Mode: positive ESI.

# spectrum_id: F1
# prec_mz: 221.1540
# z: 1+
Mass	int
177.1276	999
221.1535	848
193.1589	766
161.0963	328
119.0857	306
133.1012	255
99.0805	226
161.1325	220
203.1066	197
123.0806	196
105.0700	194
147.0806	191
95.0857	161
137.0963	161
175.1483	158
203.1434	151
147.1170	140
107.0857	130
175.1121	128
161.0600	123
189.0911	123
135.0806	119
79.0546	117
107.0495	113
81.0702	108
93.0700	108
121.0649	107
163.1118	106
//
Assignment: Ion formula C14H21O2+; adduct and structure open. Elutes at 7.6 min.
Assigned peaks: 221.1535: C14H21O2+ (precursor); 203.1434: C14H19O+ loss of H2O; 193.1589: C13H21O+ loss of CO; 177.1276: C12H17O+ loss of C2H4O; 175.1483: C13H19+ loss of CH2O2; 175.1121: C12H15O+ loss of C2H6O; 163.1118: C11H15O+ loss of C3H6O; 161.1325: C12H17+ loss of C2H4O2; 161.0963: C11H13O+ loss of C3H8O; 147.1170: C11H15+ loss of C3H6O2; 147.0806: C10H11O+ loss of C4H10O; 137.0963: C9H13O+ loss of C5H8O; 135.0806: C9H11O+ loss of C5H10O; 133.1012: C10H13+ loss of C4H8O2; 123.0806: C8H11O+ loss of C6H10O; 121.0649: C8H9O+; 119.0857: C9H11+; 107.0857: C8H11+; 107.0495: C7H7O+; 105.0700: C8H9+; 99.0805: C6H11O+; 95.0857: C7H11+; 93.0700: C7H9+; 81.0702: C6H9+; 79.0546: C6H7+

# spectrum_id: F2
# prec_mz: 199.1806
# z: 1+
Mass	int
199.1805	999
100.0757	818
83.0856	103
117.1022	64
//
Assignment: C11H23N2O+; most likely C11H22N2O as [M+H]+. No structure assigned. Elutes at 7.5 min.
Assigned peaks: 199.1805: C11H23N2O+ (precursor); 117.1022: C5H13N2O+ loss of C6H10; 100.0757: C5H10NO+ loss of C6H13N; 83.0856: C6H11+
Structure candidates for C11H22N2O [M+H]+, most likely first: O=CNCCCCNC1CCCCC1 (in silico) 7%; 5-(cyclohexylamino)pentanamide, NC(=O)CCCCNC1CCCCC1 4%; N-[3-(cyclohexylamino)propyl]acetamide, CC(=O)NCCCNC1CCCCC1 (in silico) 4%; none of these 85%

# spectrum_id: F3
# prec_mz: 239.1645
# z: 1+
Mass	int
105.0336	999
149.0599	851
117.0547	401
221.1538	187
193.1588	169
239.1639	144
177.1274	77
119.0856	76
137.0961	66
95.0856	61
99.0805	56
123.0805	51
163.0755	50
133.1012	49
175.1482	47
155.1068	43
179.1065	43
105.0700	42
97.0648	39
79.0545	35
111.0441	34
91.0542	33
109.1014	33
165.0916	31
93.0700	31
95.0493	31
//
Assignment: Ion formula C14H23O3+; adduct and structure open. Elutes at 7.6 min.
Assigned peaks: 239.1639: C14H23O3+ (precursor); 221.1538: C14H21O2+ loss of H2O; 193.1588: C13H21O+ loss of CH2O2; 179.1065: C11H15O2+ loss of C3H8O; 177.1274: C12H17O+ loss of C2H6O2; 175.1482: C13H19+ loss of CH2O2 + H2O; 155.1068: C9H15O2+ loss of C5H8O; 137.0961: C9H13O+; 133.1012: C10H13+; 123.0805: C8H11O+; 119.0856: C9H11+; 117.0547: C5H9O3+; 105.0700: C8H9+; 105.0336: C7H5O+; 99.0805: C6H11O+; 95.0856: C7H11+

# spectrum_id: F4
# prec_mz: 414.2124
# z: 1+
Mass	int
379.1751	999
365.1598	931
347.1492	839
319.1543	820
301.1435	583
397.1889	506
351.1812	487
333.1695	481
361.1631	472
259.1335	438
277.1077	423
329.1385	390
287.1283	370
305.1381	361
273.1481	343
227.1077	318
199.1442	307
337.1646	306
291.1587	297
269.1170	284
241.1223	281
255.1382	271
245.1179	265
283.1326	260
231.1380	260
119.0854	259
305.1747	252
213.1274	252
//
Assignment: C20H32NO8+; most likely C20H28O8 as [M+NH4]+. No structure assigned. Elutes at 7.3 min.
Assigned peaks: 379.1751: C20H27O7+ loss of H2O + NH3; 365.1598: C19H25O7+ loss of CH7NO; 351.1812: C19H27O6+ loss of CH5NO2; 347.1492: C19H23O6+ loss of CH9NO2; 337.1646: C18H25O6+ loss of C2H7NO2; 333.1695: C19H25O5+ loss of CH7NO3; 329.1385: C19H21O5+ loss of CH11NO3; 319.1543: C18H23O5+ loss of C2H9NO3; 305.1747: C18H25O4+; 305.1381: C17H21O5+; 301.1435: C18H21O4+; 291.1587: C17H23O4+; 287.1283: C17H19O4+; 283.1326: C18H19O3+; 273.1481: C17H21O3+; 269.1170: C17H17O3+; 255.1382: C17H19O2+; 231.1380: C15H19O2+; 227.1077: C15H15O2+; 213.1274: C15H17O+; 119.0854: C9H11+

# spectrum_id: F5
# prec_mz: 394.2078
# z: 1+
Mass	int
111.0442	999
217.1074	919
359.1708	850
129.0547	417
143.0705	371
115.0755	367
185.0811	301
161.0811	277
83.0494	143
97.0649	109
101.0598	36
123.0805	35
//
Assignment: C17H32NO9+; most likely C17H28O9 as [M+NH4]+. No structure assigned. Elutes at 7.3 min.
Assigned peaks: 359.1708: C17H27O8+ loss of H2O + NH3; 217.1074: C10H17O5+; 185.0811: C9H13O4+; 161.0811: C7H13O4+; 143.0705: C7H11O3+; 129.0547: C6H9O3+; 115.0755: C6H11O2+; 111.0442: C6H7O2+; 97.0649: C6H9O+; 83.0494: C5H7O+

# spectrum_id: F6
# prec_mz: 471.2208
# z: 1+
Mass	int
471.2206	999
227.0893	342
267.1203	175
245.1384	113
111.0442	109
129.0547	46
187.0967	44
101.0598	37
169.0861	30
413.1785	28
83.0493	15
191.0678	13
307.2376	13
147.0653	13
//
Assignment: C21H36NaO10+; most likely C21H36O10 as [M+Na]+. No structure assigned. Elutes at 7.3 min.
Assigned peaks: 471.2206: C21H36NaO10+ (precursor); 413.1785: C18H30NaO9+ loss of C3H6O; 267.1203: C12H20NaO5+; 245.1384: C12H21O5+; 227.0893: C9H16NaO5+; 187.0967: C9H15O4+; 169.0861: C9H13O3+; 129.0547: C6H9O3+; 111.0442: C6H7O2+; 101.0598: C5H9O2+; 83.0493: C5H7O+

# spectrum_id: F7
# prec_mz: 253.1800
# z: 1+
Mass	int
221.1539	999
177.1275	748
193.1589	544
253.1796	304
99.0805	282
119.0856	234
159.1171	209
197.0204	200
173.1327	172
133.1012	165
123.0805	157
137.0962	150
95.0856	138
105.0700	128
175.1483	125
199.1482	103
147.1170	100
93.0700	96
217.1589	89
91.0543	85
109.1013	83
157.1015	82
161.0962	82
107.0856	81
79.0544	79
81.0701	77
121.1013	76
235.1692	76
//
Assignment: Ion formula C15H25O3+; adduct and structure open. Elutes at 7.6 min.
Assigned peaks: 253.1796: C15H25O3+ (precursor); 235.1692: C15H23O2+ loss of H2O; 221.1539: C14H21O2+ loss of CH4O; 217.1589: C15H21O+ loss of 2 H2O; 199.1482: C15H19+ loss of 3 H2O; 193.1589: C13H21O+ loss of C2H4O2; 177.1275: C12H17O+ loss of C3H8O2; 175.1483: C13H19+ loss of C2H6O3; 173.1327: C13H17+ loss of C2H8O3; 159.1171: C12H15+ loss of C3H10O3; 157.1015: C12H13+ loss of C3H12O3; 147.1170: C11H15+; 137.0962: C9H13O+; 133.1012: C10H13+; 123.0805: C8H11O+; 121.1013: C9H13+; 119.0856: C9H11+; 109.1013: C8H13+; 107.0856: C8H11+; 105.0700: C8H9+; 99.0805: C6H11O+; 95.0856: C7H11+; 93.0700: C7H9+; 91.0543: C7H7+; 81.0701: C6H9+; 79.0544: C6H7+

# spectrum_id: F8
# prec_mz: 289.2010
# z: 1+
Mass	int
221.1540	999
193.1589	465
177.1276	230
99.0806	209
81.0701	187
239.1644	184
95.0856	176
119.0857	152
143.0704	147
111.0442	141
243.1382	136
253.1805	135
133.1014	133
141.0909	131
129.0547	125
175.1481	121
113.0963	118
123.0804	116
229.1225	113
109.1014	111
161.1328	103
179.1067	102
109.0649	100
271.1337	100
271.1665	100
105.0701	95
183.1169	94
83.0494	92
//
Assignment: C15H29O5+; most likely C15H28O5 as [M+H]+. No structure assigned. Elutes at 7.7 min.
Assigned peaks: 253.1805: C15H25O3+ loss of 2 H2O; 239.1644: C14H23O3+ loss of CH6O2; 221.1540: C14H21O2+ loss of CH8O3; 193.1589: C13H21O+ loss of C2H8O4; 177.1276: C12H17O+; 175.1481: C13H19+; 161.1328: C12H17+; 143.0704: C7H11O3+; 141.0909: C8H13O2+; 133.1014: C10H13+; 129.0547: C6H9O3+; 123.0804: C8H11O+; 119.0857: C9H11+; 113.0963: C7H13O+; 111.0442: C6H7O2+; 109.1014: C8H13+; 109.0649: C7H9O+; 105.0701: C8H9+; 99.0806: C6H11O+; 95.0856: C7H11+; 83.0494: C5H7O+; 81.0701: C6H9+

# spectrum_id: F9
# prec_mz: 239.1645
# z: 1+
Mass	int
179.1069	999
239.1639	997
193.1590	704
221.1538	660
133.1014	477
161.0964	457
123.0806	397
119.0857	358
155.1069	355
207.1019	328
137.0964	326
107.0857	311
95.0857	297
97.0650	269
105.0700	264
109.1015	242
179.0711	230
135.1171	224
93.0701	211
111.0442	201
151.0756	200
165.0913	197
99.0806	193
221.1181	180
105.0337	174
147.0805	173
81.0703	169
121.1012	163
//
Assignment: Ion formula C14H23O3+; adduct and structure open. Elutes at 7.3 min.
Assigned peaks: 239.1639: C14H23O3+ (precursor); 221.1538: C14H21O2+ loss of H2O; 193.1590: C13H21O+ loss of CH2O2; 179.1069: C11H15O2+ loss of C3H8O; 165.0913: C10H13O2+ loss of C4H10O; 161.0964: C11H13O+ loss of C3H10O2; 155.1069: C9H15O2+ loss of C5H8O; 151.0756: C9H11O2+ loss of C5H12O; 137.0964: C9H13O+; 135.1171: C10H15+; 133.1014: C10H13+; 123.0806: C8H11O+; 121.1012: C9H13+; 119.0857: C9H11+; 111.0442: C6H7O2+; 109.1015: C8H13+; 107.0857: C8H11+; 105.0700: C8H9+; 105.0337: C7H5O+; 99.0806: C6H11O+; 97.0650: C6H9O+; 95.0857: C7H11+; 93.0701: C7H9+; 81.0703: C6H9+

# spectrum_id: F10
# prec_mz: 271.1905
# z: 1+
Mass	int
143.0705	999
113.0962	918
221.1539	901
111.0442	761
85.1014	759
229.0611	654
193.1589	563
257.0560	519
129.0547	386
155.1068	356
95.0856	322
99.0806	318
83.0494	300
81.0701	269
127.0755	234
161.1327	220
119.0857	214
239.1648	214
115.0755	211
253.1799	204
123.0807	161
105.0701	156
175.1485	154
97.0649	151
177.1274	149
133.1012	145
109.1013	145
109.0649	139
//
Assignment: C15H27O4+; most likely C15H26O4 as [M+H]+. No structure assigned. Elutes at 7.6 min.
Assigned peaks: 253.1799: C15H25O3+ loss of H2O; 239.1648: C14H23O3+ loss of CH4O; 221.1539: C14H21O2+ loss of CH6O2; 193.1589: C13H21O+ loss of C2H6O3; 177.1274: C12H17O+ loss of C3H10O3; 175.1485: C13H19+ loss of C2H8O4; 161.1327: C12H17+; 155.1068: C9H15O2+; 143.0705: C7H11O3+; 133.1012: C10H13+; 129.0547: C6H9O3+; 127.0755: C7H11O2+; 123.0807: C8H11O+; 119.0857: C9H11+; 115.0755: C6H11O2+; 113.0962: C7H13O+; 111.0442: C6H7O2+; 109.1013: C8H13+; 109.0649: C7H9O+; 105.0701: C8H9+; 99.0806: C6H11O+; 97.0649: C6H9O+; 95.0856: C7H11+; 85.1014: C6H13+; 83.0494: C5H7O+; 81.0701: C6H9+

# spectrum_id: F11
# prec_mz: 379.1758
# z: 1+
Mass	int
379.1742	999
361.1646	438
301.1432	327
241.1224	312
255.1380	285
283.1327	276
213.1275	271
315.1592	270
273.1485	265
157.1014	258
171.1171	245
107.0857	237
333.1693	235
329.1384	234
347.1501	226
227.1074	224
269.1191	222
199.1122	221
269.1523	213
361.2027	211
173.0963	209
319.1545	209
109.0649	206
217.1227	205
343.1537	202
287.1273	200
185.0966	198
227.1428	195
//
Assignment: Ion formula C20H27O7+; adduct and structure open. Elutes at 7.4 min.
Assigned peaks: 379.1742: C20H27O7+ (precursor); 361.1646: C20H25O6+ loss of H2O; 347.1501: C19H23O6+ loss of CH4O; 343.1537: C20H23O5+ loss of 2 H2O; 333.1693: C19H25O5+ loss of CH2O2; 329.1384: C19H21O5+ loss of CH6O2; 319.1545: C18H23O5+ loss of C2H4O2; 315.1592: C19H23O4+ loss of CH2O2 + H2O; 301.1432: C18H21O4+ loss of C2H6O3; 287.1273: C17H19O4+ loss of C3H8O3; 283.1327: C18H19O3+ loss of C2H8O4; 273.1485: C17H21O3+; 255.1380: C17H19O2+; 241.1224: C16H17O2+; 227.1428: C16H19O+; 227.1074: C15H15O2+; 217.1227: C14H17O2+; 213.1275: C15H17O+; 199.1122: C14H15O+; 185.0966: C13H13O+; 173.0963: C12H13O+; 171.1171: C13H15+; 157.1014: C12H13+; 109.0649: C7H9O+; 107.0857: C8H11+

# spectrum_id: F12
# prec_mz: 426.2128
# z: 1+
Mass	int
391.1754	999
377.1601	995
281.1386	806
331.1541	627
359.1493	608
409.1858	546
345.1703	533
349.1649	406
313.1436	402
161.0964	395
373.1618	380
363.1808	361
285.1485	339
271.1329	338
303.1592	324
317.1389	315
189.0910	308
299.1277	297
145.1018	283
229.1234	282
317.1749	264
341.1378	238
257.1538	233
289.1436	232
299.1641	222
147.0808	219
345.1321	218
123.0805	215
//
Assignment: C21H32NO8+; most likely C21H28O8 as [M+NH4]+. No structure assigned. Elutes at 7.6 min.
Assigned peaks: 409.1858: C21H29O8+ loss of NH3; 391.1754: C21H27O7+ loss of H2O + NH3; 377.1601: C20H25O7+ loss of CH7NO; 363.1808: C20H27O6+ loss of CH5NO2; 359.1493: C20H23O6+ loss of CH9NO2; 349.1649: C19H25O6+ loss of C2H7NO2; 345.1703: C20H25O5+ loss of CH7NO3; 341.1378: C20H21O5+ loss of CH11NO3; 331.1541: C19H23O5+ loss of C2H9NO3; 317.1749: C19H25O4+; 317.1389: C18H21O5+; 313.1436: C19H21O4+; 303.1592: C18H23O4+; 299.1641: C19H23O3+; 299.1277: C18H19O4+; 289.1436: C17H21O4+; 285.1485: C18H21O3+; 281.1386: C15H21O5+; 257.1538: C17H21O2+; 229.1234: C15H17O2+; 189.0910: C12H13O2+; 161.0964: C11H13O+; 147.0808: C10H11O+; 145.1018: C11H13+; 123.0805: C8H11O+

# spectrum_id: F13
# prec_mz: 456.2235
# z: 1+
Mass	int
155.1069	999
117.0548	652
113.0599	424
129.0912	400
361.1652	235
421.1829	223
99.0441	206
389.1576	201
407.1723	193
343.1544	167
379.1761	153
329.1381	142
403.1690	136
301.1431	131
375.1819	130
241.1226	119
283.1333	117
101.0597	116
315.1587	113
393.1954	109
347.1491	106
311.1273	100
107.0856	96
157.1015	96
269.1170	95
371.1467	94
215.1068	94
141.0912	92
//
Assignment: C22H34NO9+; most likely C22H30O9 as [M+NH4]+. No structure assigned. Elutes at 7.4 min.
Assigned peaks: 379.1761: C20H27O7+ loss of C2H7NO2; 375.1819: C21H27O6+ loss of CH7NO3; 361.1652: C20H25O6+ loss of C2H9NO3; 347.1491: C19H23O6+; 343.1544: C20H23O5+; 329.1381: C19H21O5+; 315.1587: C19H23O4+; 311.1273: C19H19O4+; 241.1226: C16H17O2+; 215.1068: C14H15O2+; 157.1015: C12H13+; 155.1069: C9H15O2+; 141.0912: C8H13O2+; 129.0912: C7H13O2+; 117.0548: C5H9O3+; 113.0599: C6H9O2+; 107.0856: C8H11+; 101.0597: C5H9O2+; 99.0441: C5H7O2+

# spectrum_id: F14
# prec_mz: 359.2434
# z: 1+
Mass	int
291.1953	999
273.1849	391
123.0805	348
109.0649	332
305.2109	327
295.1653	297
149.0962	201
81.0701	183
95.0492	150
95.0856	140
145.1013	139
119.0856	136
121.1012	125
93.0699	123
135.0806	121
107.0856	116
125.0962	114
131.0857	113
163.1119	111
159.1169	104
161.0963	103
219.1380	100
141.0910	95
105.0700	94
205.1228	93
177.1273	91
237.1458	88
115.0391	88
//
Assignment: C19H35O6+; most likely C19H34O6 as [M+H]+. No structure assigned. Likely class: Fatty Acyls. Elutes at 7.7 min.
Assigned peaks: 305.2109: C19H29O3+ loss of 3 H2O; 291.1953: C18H27O3+ loss of CH8O3; 273.1849: C18H25O2+ loss of CH10O4; 177.1273: C12H17O+; 163.1119: C11H15O+; 161.0963: C11H13O+; 159.1169: C12H15+; 149.0962: C10H13O+; 145.1013: C11H13+; 141.0910: C8H13O2+; 135.0806: C9H11O+; 131.0857: C10H11+; 125.0962: C8H13O+; 123.0805: C8H11O+; 121.1012: C9H13+; 119.0856: C9H11+; 115.0391: C5H7O3+; 109.0649: C7H9O+; 107.0856: C8H11+; 105.0700: C8H9+; 95.0856: C7H11+; 95.0492: C6H7O+; 93.0699: C7H9+; 81.0701: C6H9+

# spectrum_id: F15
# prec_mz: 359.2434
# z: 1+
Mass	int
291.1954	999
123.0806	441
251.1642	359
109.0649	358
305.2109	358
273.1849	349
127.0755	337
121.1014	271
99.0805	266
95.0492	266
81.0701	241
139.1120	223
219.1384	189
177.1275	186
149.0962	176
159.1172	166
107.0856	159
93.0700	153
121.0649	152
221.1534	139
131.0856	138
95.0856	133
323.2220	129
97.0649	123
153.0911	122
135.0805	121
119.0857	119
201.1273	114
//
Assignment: C19H35O6+; most likely C19H34O6 as [M+H]+. No structure assigned. Likely class: Fatty Acyls. Elutes at 7.6 min.
Assigned peaks: 323.2220: C19H31O4+ loss of 2 H2O; 305.2109: C19H29O3+ loss of 3 H2O; 291.1954: C18H27O3+ loss of CH8O3; 273.1849: C18H25O2+ loss of CH10O4; 177.1275: C12H17O+; 159.1172: C12H15+; 153.0911: C9H13O2+; 149.0962: C10H13O+; 139.1120: C9H15O+; 135.0805: C9H11O+; 131.0856: C10H11+; 127.0755: C7H11O2+; 123.0806: C8H11O+; 121.1014: C9H13+; 121.0649: C8H9O+; 119.0857: C9H11+; 109.0649: C7H9O+; 107.0856: C8H11+; 99.0805: C6H11O+; 97.0649: C6H9O+; 95.0856: C7H11+; 95.0492: C6H7O+; 93.0700: C7H9+; 81.0701: C6H9+

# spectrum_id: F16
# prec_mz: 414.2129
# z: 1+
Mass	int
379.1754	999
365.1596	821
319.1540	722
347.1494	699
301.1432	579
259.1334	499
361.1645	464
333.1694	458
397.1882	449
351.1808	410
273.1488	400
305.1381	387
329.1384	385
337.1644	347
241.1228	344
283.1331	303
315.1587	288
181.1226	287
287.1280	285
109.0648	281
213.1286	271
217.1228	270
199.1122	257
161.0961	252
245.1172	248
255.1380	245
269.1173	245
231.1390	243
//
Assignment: C20H32NO8+; most likely C20H28O8 as [M+NH4]+. No structure assigned. Elutes at 7.4 min.
Assigned peaks: 379.1754: C20H27O7+ loss of H2O + NH3; 365.1596: C19H25O7+ loss of CH7NO; 361.1645: C20H25O6+ loss of 2 H2O + NH3; 351.1808: C19H27O6+ loss of CH5NO2; 347.1494: C19H23O6+ loss of CH9NO2; 337.1644: C18H25O6+ loss of C2H7NO2; 333.1694: C19H25O5+ loss of CH7NO3; 329.1384: C19H21O5+ loss of CH11NO3; 319.1540: C18H23O5+ loss of C2H9NO3; 315.1587: C19H23O4+ loss of CH9NO4; 305.1381: C17H21O5+; 301.1432: C18H21O4+; 287.1280: C17H19O4+; 283.1331: C18H19O3+; 273.1488: C17H21O3+; 269.1173: C17H17O3+; 255.1380: C17H19O2+; 231.1390: C15H19O2+; 217.1228: C14H17O2+; 199.1122: C14H15O+; 181.1226: C11H17O2+; 161.0961: C11H13O+; 109.0648: C7H9O+

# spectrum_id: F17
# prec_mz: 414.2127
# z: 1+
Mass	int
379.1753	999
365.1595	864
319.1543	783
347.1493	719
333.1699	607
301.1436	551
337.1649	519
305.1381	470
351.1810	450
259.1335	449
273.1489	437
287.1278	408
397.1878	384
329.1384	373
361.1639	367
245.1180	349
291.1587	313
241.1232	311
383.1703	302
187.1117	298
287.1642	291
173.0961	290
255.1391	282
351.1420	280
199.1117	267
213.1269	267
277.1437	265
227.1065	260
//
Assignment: C20H32NO8+; most likely C20H28O8 as [M+NH4]+. No structure assigned. Elutes at 7.5 min.
Assigned peaks: 383.1703: C19H27O8+ loss of CH5N; 379.1753: C20H27O7+ loss of H2O + NH3; 365.1595: C19H25O7+ loss of CH7NO; 361.1639: C20H25O6+ loss of 2 H2O + NH3; 351.1810: C19H27O6+ loss of CH5NO2; 347.1493: C19H23O6+ loss of CH9NO2; 337.1649: C18H25O6+ loss of C2H7NO2; 333.1699: C19H25O5+ loss of CH7NO3; 329.1384: C19H21O5+ loss of CH11NO3; 319.1543: C18H23O5+ loss of C2H9NO3; 305.1381: C17H21O5+; 301.1436: C18H21O4+; 291.1587: C17H23O4+; 287.1642: C18H23O3+; 287.1278: C17H19O4+; 277.1437: C16H21O4+; 273.1489: C17H21O3+; 255.1391: C17H19O2+; 227.1065: C15H15O2+; 213.1269: C15H17O+; 199.1117: C14H15O+; 187.1117: C13H15O+; 173.0961: C12H13O+

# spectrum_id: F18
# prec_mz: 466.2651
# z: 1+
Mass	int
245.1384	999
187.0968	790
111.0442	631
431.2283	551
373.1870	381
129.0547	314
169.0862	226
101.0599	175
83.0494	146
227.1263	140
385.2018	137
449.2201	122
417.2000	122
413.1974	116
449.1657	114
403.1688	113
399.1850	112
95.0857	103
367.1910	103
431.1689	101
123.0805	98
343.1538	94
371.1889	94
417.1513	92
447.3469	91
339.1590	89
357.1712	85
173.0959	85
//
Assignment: C21H40NO10+; most likely C21H36O10 as [M+NH4]+. No structure assigned. Elutes at 7.4 min.
Assigned peaks: 431.2283: C21H35O9+ loss of H2O + NH3; 373.1870: C18H29O8+ loss of C3H11NO2; 245.1384: C12H21O5+; 187.0968: C9H15O4+; 173.0959: C12H13O+; 169.0862: C9H13O3+; 129.0547: C6H9O3+; 123.0805: C8H11O+; 111.0442: C6H7O2+; 101.0599: C5H9O2+; 95.0857: C7H11+; 83.0494: C5H7O+

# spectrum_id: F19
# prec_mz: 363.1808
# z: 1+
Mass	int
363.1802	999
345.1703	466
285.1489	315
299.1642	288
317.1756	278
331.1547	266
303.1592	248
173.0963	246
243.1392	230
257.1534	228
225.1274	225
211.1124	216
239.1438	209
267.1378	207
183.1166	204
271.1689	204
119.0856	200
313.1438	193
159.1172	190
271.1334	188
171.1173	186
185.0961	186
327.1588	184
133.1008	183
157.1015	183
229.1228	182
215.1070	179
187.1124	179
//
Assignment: Ion formula C20H27O6+; adduct and structure open. Elutes at 7.7 min.
Assigned peaks: 363.1802: C20H27O6+ (precursor); 345.1703: C20H25O5+ loss of H2O; 331.1547: C19H23O5+ loss of CH4O; 327.1588: C20H23O4+ loss of 2 H2O; 317.1756: C19H25O4+ loss of CH2O2; 313.1438: C19H21O4+ loss of CH6O2; 303.1592: C18H23O4+ loss of C2H4O2; 299.1642: C19H23O3+ loss of CH2O2 + H2O; 285.1489: C18H21O3+ loss of C2H6O3; 271.1689: C18H23O2+ loss of C2H4O4; 271.1334: C17H19O3+ loss of C3H8O3; 267.1378: C18H19O2+ loss of C2H8O4; 257.1534: C17H21O2+; 243.1392: C16H19O2+; 239.1438: C17H19O+; 229.1228: C15H17O2+; 225.1274: C16H17O+; 215.1070: C14H15O2+; 211.1124: C15H15O+; 187.1124: C13H15O+; 185.0961: C13H13O+; 183.1166: C14H15+; 173.0963: C12H13O+; 171.1173: C13H15+; 159.1172: C12H15+; 157.1015: C12H13+; 133.1008: C10H13+; 119.0856: C9H11+

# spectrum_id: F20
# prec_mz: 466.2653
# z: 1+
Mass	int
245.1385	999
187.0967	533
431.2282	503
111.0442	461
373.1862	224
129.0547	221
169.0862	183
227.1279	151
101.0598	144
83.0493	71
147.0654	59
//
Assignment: C21H40NO10+; most likely C21H36O10 as [M+NH4]+. No structure assigned. Elutes at 7.3 min.
Assigned peaks: 431.2282: C21H35O9+ loss of H2O + NH3; 373.1862: C18H29O8+ loss of C3H11NO2; 245.1385: C12H21O5+; 227.1279: C12H19O4+; 187.0967: C9H15O4+; 169.0862: C9H13O3+; 147.0654: C6H11O4+; 129.0547: C6H9O3+; 111.0442: C6H7O2+; 101.0598: C5H9O2+; 83.0493: C5H7O+

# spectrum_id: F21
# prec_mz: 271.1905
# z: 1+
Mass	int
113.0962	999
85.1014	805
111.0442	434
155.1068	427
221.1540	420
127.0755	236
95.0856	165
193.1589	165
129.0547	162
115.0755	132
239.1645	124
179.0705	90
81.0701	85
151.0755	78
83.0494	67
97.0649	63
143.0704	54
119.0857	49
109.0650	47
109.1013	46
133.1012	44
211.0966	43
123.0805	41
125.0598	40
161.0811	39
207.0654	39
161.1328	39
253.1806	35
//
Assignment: C15H27O4+; most likely C15H26O4 as [M+H]+. No structure assigned. Elutes at 7.3 min.
Assigned peaks: 239.1645: C14H23O3+ loss of CH4O; 221.1540: C14H21O2+ loss of CH6O2; 193.1589: C13H21O+ loss of C2H6O3; 155.1068: C9H15O2+; 143.0704: C7H11O3+; 133.1012: C10H13+; 129.0547: C6H9O3+; 127.0755: C7H11O2+; 125.0598: C7H9O2+; 123.0805: C8H11O+; 119.0857: C9H11+; 115.0755: C6H11O2+; 113.0962: C7H13O+; 111.0442: C6H7O2+; 109.1013: C8H13+; 109.0650: C7H9O+; 97.0649: C6H9O+; 95.0856: C7H11+; 85.1014: C6H13+; 83.0494: C5H7O+; 81.0701: C6H9+

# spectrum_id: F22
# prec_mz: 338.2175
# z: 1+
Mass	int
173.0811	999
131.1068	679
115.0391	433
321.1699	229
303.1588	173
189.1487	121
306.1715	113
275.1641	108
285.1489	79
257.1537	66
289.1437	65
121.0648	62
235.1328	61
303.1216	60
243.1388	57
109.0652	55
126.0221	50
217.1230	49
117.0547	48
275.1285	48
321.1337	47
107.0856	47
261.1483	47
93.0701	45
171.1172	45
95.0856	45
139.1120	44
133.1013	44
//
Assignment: C15H32NO7+; most likely C15H28O7 as [M+NH4]+. No structure assigned. Elutes at 7.6 min.
Assigned peaks: 235.1328: C14H19O3+; 189.1487: C10H21O3+; 173.0811: C8H13O4+; 171.1172: C13H15+; 139.1120: C9H15O+; 133.1013: C10H13+; 131.1068: C7H15O2+; 121.0648: C8H9O+; 117.0547: C5H9O3+; 115.0391: C5H7O3+; 109.0652: C7H9O+; 107.0856: C8H11+; 95.0856: C7H11+; 93.0701: C7H9+

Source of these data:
Source given for the study: environmental samples
Mass spectrometer: Q Exactive
Study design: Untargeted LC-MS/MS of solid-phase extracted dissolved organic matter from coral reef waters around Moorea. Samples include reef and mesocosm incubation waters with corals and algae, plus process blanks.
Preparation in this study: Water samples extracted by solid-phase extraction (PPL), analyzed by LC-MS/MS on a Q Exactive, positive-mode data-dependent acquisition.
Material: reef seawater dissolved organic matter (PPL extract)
Setting: coral reef, Moorea
Extract: solid-phase extraction (PPL)
Study: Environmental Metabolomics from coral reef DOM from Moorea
